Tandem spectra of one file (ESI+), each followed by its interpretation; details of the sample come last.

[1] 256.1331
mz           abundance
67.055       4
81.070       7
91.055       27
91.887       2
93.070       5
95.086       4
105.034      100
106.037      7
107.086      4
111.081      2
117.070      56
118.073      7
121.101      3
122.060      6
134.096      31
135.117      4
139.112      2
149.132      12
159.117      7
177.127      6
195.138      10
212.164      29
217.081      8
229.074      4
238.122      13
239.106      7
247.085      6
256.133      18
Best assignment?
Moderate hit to N-Benzoyl-L-phenylalaninol, O=C(NC(CO)Cc1ccccc1)c1ccccc1; C16H17NO2 as [M+H]+. The formula is firmer than the structure. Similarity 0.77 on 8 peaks. RT = 3.6 min

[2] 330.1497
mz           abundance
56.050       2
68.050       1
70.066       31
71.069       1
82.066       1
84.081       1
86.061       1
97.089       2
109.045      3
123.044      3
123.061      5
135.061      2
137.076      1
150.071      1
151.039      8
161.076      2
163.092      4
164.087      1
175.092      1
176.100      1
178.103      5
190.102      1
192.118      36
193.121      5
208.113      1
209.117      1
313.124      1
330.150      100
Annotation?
Putatively Paroxetine (C19H20FNO3, [M+H]+): Fc1ccc(C2CCNCC2COc2ccc3c(c2)OCO3)cc1 Regioisomers cannot be ruled out by MS2. RT = 3.7 min

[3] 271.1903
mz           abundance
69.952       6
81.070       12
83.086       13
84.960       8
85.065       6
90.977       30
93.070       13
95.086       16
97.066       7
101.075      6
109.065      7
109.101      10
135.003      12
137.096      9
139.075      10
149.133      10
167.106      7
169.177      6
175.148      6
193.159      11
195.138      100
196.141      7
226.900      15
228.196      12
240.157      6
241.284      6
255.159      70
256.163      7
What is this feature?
Ion formula C15H27O4+; adduct and structure open. (p = 0.99). RT = 4.2 min

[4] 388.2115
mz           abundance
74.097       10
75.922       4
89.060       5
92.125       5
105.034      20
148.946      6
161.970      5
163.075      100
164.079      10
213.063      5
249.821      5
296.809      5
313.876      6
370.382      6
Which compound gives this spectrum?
Ion formula C22H30NO5+; adduct and structure open. (p = 0.90). RT = 5.5 min

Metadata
Sample origin: Homo sapiens
Instrument: Q Exactive
Study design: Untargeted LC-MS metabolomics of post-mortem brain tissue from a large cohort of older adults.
Material: brain tissue
Project: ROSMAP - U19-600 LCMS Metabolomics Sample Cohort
